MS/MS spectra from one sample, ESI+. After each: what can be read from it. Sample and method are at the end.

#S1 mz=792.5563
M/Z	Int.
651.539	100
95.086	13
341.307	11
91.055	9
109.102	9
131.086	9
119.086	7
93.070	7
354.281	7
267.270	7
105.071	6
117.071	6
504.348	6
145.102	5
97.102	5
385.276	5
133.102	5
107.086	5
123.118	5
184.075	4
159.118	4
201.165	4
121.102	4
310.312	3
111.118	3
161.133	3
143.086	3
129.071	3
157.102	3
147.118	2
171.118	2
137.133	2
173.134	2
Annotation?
phosphatidylethanolamine; PE 40:6; C45H78NO8P; [M+H]+. Only the total of carbons and double bonds is known. It comes off at 1247 s.
Assigned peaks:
- 91.055 C7H7+
- 93.070 C7H9+
- 95.086 C7H11+
- 97.102 C7H13+
- 105.071 C8H9+
- 107.086 C8H11+
- 109.102 C8H13+
- 117.071 C9H9+
- 119.086 C9H11+
- 123.118 C9H15+
- 131.086 C10H11+
- 133.102 C10H13+
- 145.102 C11H13+
- 159.118 C12H15+
- 267.270 C18H35O+
- 341.307 C21H41O3+
- 354.281 C24H36NO+
- 385.276 C25H37O3+
- 504.348 C26H51NO6P+
- 651.539 C43H71O4+ (loss of C2H8NO4P)

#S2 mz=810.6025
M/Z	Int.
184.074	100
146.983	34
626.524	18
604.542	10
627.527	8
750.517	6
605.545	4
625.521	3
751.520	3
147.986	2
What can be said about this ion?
C46H85NO8P+; most likely C46H84NO8P as [M+H]+. No structure assigned. Estimated probability 0.99. It comes off at 1254 s.
Assigned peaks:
- 184.074 C5H15NO4P+

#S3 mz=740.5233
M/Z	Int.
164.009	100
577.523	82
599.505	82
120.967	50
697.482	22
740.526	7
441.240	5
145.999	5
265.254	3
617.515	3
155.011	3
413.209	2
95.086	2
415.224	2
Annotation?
C39H76NNaO8P+; most likely C39H76NO8P as [M+Na]+. No structure assigned. Estimated probability 0.93. It comes off at 1270 s.
Assigned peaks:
- 145.999 C2H6NNaO3P+
- 164.009 C2H8NNaO4P+
- 441.240 C21H39NaO6P+
- 577.523 C37H69O4+ (loss of C2H7NNaO4P)
- 599.505 C37H68NaO4+ (loss of C2H8NO4P)
- 697.482 C37H71NaO8P+ (loss of C2H5N)
- 740.526 precursor

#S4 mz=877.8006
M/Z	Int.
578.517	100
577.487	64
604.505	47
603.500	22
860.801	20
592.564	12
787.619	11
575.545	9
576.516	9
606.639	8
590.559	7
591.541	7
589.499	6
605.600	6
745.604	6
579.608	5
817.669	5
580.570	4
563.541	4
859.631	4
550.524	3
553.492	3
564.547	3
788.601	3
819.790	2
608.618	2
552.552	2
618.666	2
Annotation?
Composition C54H105N2O6+; not identified further. Another ion of the same compound would help confirm this. Estimated probability 0.92. It comes off at 1687 s.
Assigned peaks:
- 575.545 C38H71O3+
- 577.487 C36H65O5+
- 578.517 C36H68NO4+
- 605.600 C39H77N2O2+
- 860.801 C54H104N2O5+•

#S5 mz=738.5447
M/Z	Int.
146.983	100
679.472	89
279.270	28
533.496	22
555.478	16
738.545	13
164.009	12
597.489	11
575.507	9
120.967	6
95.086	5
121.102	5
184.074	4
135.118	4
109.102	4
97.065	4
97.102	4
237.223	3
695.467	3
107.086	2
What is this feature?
C40H78NNaO7P+; most likely C40H78NO7P as [M+Na]+. No structure assigned. Likely class: Glycerophospholipids. Estimated probability 0.96. It comes off at 1185 s.
Assigned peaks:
- 95.086 C7H11+
- 121.102 C9H13+
- 135.118 C10H15+
- 146.983 C2H5NaO4P+
- 164.009 C2H8NNaO4P+
- 279.270 C19H35O+
- 533.496 C35H65O3+
- 555.478 C35H64NaO3+ (loss of C5H14NO4P)
- 575.507 C37H67O4+ (loss of C3H11NNaO3P)
- 679.472 C37H69NaO7P+ (loss of C3H9N)
- 738.545 precursor

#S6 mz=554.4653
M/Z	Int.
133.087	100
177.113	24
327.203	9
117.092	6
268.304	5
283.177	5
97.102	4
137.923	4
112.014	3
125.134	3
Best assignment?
C29H64NO8+; most likely C29H60O8 as [M+NH4]+. No structure assigned. Likely class: Organooxygen compounds. Estimated probability 0.91. It comes off at 591 s.
Assigned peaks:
- 117.092 C6H13O2+
- 283.177 C12H27O7+
- 327.203 C14H31O8+
Ranked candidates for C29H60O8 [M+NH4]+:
- CCCCCCCCCCCCCCCOCCOCCOCCOCCOCCOCCOCCO, p=0.51
- something else, p=0.49

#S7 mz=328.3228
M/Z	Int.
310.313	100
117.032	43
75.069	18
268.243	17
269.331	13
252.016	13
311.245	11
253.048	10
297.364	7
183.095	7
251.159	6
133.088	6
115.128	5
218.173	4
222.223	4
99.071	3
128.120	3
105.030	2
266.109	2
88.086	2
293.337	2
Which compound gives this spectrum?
Composition C20H42NO2+; not identified further. Estimated probability 0.99. It comes off at 593 s.
Assigned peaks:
- 310.313 C20H40NO+ (loss of H2O)

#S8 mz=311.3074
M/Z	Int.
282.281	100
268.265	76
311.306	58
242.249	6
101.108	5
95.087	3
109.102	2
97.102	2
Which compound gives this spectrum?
C19H39N2O+; most likely C19H38N2O as [M+H]+. No structure assigned. Estimated probability 0.85. It comes off at 527 s.
Assigned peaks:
- 101.108 C5H13N2+
- 242.249 C15H32NO+ (loss of C4H7N)
- 268.265 C17H34NO+ (loss of C2H5N)
- 282.281 C18H36NO+ (loss of CH3N)
- 311.306 precursor

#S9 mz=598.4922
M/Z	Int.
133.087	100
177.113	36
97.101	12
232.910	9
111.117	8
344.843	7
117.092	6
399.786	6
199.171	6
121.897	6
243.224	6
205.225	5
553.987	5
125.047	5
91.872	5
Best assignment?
C31H68NO9+; most likely C31H64O9 as [M+NH4]+. No structure assigned. Estimated probability 0.94. It comes off at 581 s.
Assigned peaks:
- 97.101 C7H13+
- 111.117 C8H15+
- 117.092 C6H13O2+
Ranked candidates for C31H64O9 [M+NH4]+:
- CCCCCCCCCCCCCCCOCCOCCOCCOCCOCCOCCOCCOCCO, p=0.48
- CC(C)CCCC(C)CCCC(C)CCOCCOCCOCCOCCOCCOCCOCCOCCO, p=0.07
- something else, p=0.45

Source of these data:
Source: Homo sapiens
Acquired on: LTQ Orbitrap Velos
Sample: treatment: viral protein NSP8 plasmid; material: cells; strain: HEK293T; time: 48 h
Title: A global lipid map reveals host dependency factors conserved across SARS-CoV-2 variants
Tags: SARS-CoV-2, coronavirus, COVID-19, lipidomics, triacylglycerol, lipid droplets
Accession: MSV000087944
